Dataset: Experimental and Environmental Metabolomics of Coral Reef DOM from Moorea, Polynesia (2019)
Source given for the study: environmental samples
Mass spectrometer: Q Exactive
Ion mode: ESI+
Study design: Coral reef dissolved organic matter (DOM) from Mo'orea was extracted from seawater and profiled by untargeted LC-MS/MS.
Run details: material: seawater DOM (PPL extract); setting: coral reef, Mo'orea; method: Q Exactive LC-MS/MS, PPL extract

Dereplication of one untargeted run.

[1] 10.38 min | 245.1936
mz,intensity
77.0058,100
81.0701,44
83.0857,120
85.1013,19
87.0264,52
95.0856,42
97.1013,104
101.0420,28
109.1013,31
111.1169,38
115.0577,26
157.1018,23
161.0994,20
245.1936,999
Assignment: C14H29OS+; most likely C14H28OS as [M+H]+. No structure assigned. (p = 0.90)

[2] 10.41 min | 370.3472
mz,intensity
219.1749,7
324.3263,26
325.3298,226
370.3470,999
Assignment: No annotation.

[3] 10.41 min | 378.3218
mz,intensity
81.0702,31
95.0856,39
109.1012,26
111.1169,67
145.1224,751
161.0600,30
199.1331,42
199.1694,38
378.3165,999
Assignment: No annotation.

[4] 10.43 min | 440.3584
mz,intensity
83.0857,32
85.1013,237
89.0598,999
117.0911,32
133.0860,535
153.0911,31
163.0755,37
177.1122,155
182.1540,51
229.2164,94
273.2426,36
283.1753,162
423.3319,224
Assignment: Peaks explained: 133.0860 C6H13O3+, 89.0598 C4H9O2+, 85.1013 C6H13+. C22H50NO7+; most likely C22H46O7 as [M+NH4]+. No structure assigned. Likely class: Organooxygen compounds. (p = 0.98).
Chance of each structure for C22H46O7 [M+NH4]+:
45% CCCCCCCCCCOCCOCCOCCOCCOCCOCCO
6% CC(C)CCCCCCCOCCOCCOCCOCCOCCOCCO
49% other

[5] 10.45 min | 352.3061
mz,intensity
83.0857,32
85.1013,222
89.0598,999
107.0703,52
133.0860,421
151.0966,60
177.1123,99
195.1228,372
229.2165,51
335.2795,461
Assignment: C18H42NO5+; most likely C18H38O5 as [M+NH4]+. No structure assigned. Likely class: Organooxygen compounds. (p = 0.99).
Chance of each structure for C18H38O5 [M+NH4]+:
37% 2-[2-[2-(2-decoxyethoxy)ethoxy]ethoxy]ethanol, CCCCCCCCCCOCCOCCOCCOCCO
5% 2-[2-[2-[2-(8-methylnonoxy)ethoxy]ethoxy]ethoxy]ethanol, CC(C)CCCCCCCOCCOCCOCCOCCO
58% other

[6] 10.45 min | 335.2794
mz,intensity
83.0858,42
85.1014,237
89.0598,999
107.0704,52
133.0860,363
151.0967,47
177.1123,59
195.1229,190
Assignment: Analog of Tetraethyleneglycol monobutyl ether (CCCCOCCOCCOCCOCCO); mass difference +84.0939, +C6H12. (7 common, 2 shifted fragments) Formula C18H38O5, [M+H]+. The scaffold is a hypothesis. Co-elutes with 5, which gives this ion as a fragment: possibly formed in the source.

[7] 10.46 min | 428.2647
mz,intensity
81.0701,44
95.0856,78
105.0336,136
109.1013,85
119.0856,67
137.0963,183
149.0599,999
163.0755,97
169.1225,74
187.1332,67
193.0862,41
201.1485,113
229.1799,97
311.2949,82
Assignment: Main product ions: 229.1799 C13H25O3+, 201.1485 C11H21O3+, 163.0755 C10H11O2+, 149.0599 C9H9O2+, 137.0963 C9H13O+, 105.0336 C7H5O+. C22H38NO7+; most likely C22H34O7 as [M+NH4]+. No structure assigned. Likely class: Benzene and substituted derivatives. (p = 0.95)

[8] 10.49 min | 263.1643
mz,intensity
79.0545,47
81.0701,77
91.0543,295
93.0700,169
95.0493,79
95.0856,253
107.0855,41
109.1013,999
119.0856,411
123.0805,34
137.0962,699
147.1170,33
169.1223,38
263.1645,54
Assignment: Composition C16H23O3+; not identified further. (p = 1.00)

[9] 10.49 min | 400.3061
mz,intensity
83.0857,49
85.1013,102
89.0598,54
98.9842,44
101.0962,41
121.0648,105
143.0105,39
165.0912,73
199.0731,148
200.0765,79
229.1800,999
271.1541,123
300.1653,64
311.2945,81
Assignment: Fragment formulas: 271.1541 C14H23O5+, 229.1800 C13H25O3+, 121.0648 C8H9O+, 85.1013 C6H13+. C22H42NO5+; most likely C22H38O5 as [M+NH4]+. No structure assigned. (p = 0.95).
Chance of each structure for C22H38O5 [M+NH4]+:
11% Triton X-45(n=4), CC(C)(C)CC(C)(C)c1ccc(OCCOCCOCCOCCO)cc1
89% other

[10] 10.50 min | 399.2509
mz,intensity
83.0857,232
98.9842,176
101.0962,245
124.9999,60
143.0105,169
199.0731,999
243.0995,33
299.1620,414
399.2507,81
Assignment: Peaks explained: 299.1620 C12H28O6P+, 199.0731 C6H16O5P+, 143.0105 C2H8O5P+, 101.0962 C6H13O+, 98.9842 H4O4P+, 83.0857 C6H11+. Tri(butoxyethyl)phosphate, C18H39O7P, [M+H]+, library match (level 2). SMILES CCCCOCCOP(=O)(OCCOCCCC)OCCOCCCC Regioisomers cannot be ruled out by MS2. Belongs to Organic acids and derivatives / Organic phosphoric acids and derivatives.

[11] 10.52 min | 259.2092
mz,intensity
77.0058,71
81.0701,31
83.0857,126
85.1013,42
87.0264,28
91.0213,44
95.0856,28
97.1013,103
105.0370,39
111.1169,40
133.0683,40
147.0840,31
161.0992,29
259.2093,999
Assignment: C15H31OS+; most likely C15H30OS as [M+H]+. No structure assigned. (p = 0.92)

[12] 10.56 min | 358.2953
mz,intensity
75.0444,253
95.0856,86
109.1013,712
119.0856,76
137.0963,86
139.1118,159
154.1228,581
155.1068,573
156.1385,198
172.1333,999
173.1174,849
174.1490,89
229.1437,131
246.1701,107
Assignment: Main product ions: 173.1174 C9H17O3+, 172.1333 C9H18NO2+, 155.1068 C9H15O2+, 154.1228 C9H16NO+, 109.1013 C8H13+, 75.0444 C3H7O2+. Composition C20H40NO4+; not identified further. (p = 0.93)

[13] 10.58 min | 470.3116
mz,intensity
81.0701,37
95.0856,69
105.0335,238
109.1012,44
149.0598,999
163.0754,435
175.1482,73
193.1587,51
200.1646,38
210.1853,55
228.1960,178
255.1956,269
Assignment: Main product ions: 255.1956 C15H27O3+, 163.0754 C10H11O2+, 149.0598 C9H9O2+. Tentative composition C25H44NO7+. (p = 0.84)

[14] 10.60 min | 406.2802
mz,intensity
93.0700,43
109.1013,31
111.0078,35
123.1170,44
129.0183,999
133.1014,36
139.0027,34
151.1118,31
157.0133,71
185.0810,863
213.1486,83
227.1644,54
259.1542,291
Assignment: Peaks explained: 259.1542 C13H23O5+, 213.1486 C12H21O3+, 185.0810 C9H13O4+, 129.0183 C5H5O4+. C20H40NO7+; most likely C20H36O7 as [M+NH4]+. No structure assigned. Likely class: Carboxylic acids and derivatives. (p = 0.98).
Chance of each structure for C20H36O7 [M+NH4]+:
28% CCCCCCOC(=O)C(O)(CC(=O)OCCCC)CC(=O)OCCCC
15% CCCCCCOC(=O)CC(O)(CC(=O)OCCCC)C(=O)OCCCC (in silico)
4% tributyl 2-ethoxypropane-1,2,3-tricarboxylate, CCCCOC(=O)CC(CC(=O)OCCCC)(OCC)C(=O)OCCCC
53% other

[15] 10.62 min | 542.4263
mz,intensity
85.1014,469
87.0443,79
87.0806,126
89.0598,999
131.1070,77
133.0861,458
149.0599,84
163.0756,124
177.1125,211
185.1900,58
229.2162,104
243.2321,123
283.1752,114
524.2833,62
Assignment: C27H60NO9+; most likely C27H56O9 as [M+NH4]+. No structure assigned. Likely class: Organooxygen compounds. (p = 0.95)

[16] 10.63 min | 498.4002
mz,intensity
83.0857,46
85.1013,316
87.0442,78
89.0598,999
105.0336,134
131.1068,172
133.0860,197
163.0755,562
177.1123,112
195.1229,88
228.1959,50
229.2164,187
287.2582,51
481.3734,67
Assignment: Assigned ions: 163.0755 C10H11O2+, 133.0860 C6H13O3+, 89.0598 C4H9O2+, 85.1013 C6H13+. C25H56NO8+; most likely C25H52O8 as [M+NH4]+. No structure assigned. Likely class: Organooxygen compounds. (p = 0.95)

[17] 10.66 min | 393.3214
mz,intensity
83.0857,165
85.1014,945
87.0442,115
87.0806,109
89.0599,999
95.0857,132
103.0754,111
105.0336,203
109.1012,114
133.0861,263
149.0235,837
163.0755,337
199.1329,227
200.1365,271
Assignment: C21H45O6+; most likely C21H44O6 as [M+H]+. No structure assigned. Likely class: Organooxygen compounds. (p = 0.96)

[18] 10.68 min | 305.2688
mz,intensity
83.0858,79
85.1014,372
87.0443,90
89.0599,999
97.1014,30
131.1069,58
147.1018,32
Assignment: C17H37O4+; most likely C17H36O4 as [M+H]+. No structure assigned. Likely class: Organooxygen compounds. (p = 0.99).
Chance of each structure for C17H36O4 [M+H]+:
17% CCCCCCCCCCOCCOCCOCC(C)O (in silico)
3% CCCCCCCCCCOCCOCCOCCCO (in silico)
80% other

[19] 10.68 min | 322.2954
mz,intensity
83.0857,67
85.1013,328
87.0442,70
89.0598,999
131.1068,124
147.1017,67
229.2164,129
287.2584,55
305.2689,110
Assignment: Main product ions: 229.2164 C14H29O2+, 85.1013 C6H13+. C17H40NO4+; most likely C17H36O4 as [M+NH4]+. No structure assigned. Likely class: Organooxygen compounds. (p = 0.99).
Chance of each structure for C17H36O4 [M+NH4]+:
16% CCCCCCCCCCOCCOCCOCC(C)O (in silico)
84% other

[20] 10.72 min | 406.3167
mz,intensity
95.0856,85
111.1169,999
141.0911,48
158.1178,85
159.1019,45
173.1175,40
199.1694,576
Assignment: Fragments: 199.1694 C12H23O2+, 111.1169 C8H15+. Composition C21H44NO6+; not identified further. (p = 0.92)

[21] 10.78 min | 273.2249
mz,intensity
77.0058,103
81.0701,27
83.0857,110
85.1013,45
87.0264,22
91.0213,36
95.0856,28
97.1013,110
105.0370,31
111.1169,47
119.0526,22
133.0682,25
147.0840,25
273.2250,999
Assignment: C16H33OS+; most likely C16H32OS as [M+H]+. No structure assigned. (p = 0.90)

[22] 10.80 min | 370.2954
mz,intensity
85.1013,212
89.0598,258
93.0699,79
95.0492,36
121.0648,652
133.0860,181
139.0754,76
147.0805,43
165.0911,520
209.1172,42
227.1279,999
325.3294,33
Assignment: Assigned ions: 227.1279 C12H19O4+, 121.0648 C8H9O+. C21H40NO4+; most likely C21H36O4 as [M+NH4]+. No structure assigned. Likely class: Phenol ethers. (p = 0.99).
Chance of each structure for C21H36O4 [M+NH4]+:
29% CCCCCCC(C)(C)c1ccc(OCCOCCOCCO)cc1
71% other

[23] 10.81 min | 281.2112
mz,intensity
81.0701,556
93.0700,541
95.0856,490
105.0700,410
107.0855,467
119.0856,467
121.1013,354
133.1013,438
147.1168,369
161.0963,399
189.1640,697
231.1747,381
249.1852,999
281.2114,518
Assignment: Composition C17H29O3+; not identified further. (p = 1.00)

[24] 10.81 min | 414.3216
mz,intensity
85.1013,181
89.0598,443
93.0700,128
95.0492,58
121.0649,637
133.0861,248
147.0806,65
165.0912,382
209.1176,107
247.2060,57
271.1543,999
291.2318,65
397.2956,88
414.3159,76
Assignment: Composition C23H44NO5+; not identified further. (p = 1.00)

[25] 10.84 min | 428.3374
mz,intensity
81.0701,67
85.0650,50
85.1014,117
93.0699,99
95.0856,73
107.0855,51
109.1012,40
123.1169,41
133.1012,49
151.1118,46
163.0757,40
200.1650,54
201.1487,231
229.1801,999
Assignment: Tentative composition C24H46NO5+. (p = 0.88)

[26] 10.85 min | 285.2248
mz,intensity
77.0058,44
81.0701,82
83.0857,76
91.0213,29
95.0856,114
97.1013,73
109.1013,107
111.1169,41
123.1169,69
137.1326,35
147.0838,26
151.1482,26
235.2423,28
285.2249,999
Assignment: Assigned ions: 109.1013 C8H13+, 95.0856 C7H11+. C17H33OS+; most likely C17H32OS as [M+H]+. No structure assigned. (p = 0.91)

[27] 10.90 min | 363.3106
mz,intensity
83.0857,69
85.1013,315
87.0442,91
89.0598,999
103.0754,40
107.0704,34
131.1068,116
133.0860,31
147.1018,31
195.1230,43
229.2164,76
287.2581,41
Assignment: Fragments: 229.2164 C14H29O2+, 195.1230 C8H19O5+, 131.1068 C7H15O2+, 87.0442 C4H7O2+, 85.1013 C6H13+, 83.0857 C6H11+. Composition C20H43O5+; not identified further. Likely class: Organooxygen compounds. (p = 1.00)

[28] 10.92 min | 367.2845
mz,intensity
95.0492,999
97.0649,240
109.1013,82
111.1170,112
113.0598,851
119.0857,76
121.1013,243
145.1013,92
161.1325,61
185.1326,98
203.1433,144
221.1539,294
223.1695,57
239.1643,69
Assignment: Main product ions: 221.1539 C14H21O2+, 121.1013 C9H13+, 113.0598 C6H9O2+, 111.1170 C8H15+, 97.0649 C6H9O+, 95.0492 C6H7O+. Composition C22H39O4+; not identified further. (p = 0.95)

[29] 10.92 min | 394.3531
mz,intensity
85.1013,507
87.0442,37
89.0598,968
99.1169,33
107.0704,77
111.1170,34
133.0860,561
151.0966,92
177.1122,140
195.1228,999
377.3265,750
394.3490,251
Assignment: Assigned ions: 377.3265 C21H45O5+, 195.1228 C8H19O5+. C21H48NO5+; most likely C21H44O5 as [M+NH4]+. No structure assigned. Likely class: Organooxygen compounds. (p = 0.99).
Chance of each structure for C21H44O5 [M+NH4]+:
39% 2-[2-[2-(2-tridecoxyethoxy)ethoxy]ethoxy]ethanol, CCCCCCCCCCCCCOCCOCCOCCOCCO
11% 2-[2-[2-[2-(11-methyldodecoxy)ethoxy]ethoxy]ethoxy]ethanol, CC(C)CCCCCCCCCCOCCOCCOCCOCCO
3% CCCCCCCCCC(C)CCOCCOCCOCCOCCO (in silico)
47% other

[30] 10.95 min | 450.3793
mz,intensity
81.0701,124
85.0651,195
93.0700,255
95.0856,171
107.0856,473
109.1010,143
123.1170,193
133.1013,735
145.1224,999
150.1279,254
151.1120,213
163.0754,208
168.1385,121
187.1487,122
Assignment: Tentative composition C24H52NO6+. Another ion of the same compound would help confirm this. (p = 0.89)

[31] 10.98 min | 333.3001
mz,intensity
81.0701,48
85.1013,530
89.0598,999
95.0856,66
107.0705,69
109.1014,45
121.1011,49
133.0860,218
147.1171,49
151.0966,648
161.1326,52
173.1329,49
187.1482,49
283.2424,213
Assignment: Composition C19H41O4+; not identified further. Likely class: Organooxygen compounds. May be an in-source fragment. (p = 1.00)

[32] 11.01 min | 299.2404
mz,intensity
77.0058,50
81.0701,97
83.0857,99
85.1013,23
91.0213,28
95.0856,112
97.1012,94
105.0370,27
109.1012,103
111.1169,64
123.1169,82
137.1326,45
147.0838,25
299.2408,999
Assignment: C18H35OS+; most likely C18H34OS as [M+H]+. No structure assigned. (p = 0.91)

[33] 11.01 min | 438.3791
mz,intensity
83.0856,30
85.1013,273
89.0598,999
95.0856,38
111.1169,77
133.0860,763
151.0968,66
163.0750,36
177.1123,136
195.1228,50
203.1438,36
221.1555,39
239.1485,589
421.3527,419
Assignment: Assigned ions: 421.3527 C23H49O6+, 239.1485 C10H23O6+, 111.1169 C8H15+, 85.1013 C6H13+. C23H52NO6+; most likely C23H48O6 as [M+NH4]+. No structure assigned. Likely class: Organooxygen compounds. (p = 0.97).
Chance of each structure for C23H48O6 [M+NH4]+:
30% 2-[2-[2-[2-(2-tridecoxyethoxy)ethoxy]ethoxy]ethoxy]ethanol, CCCCCCCCCCCCCOCCOCCOCCOCCOCCO
70% other
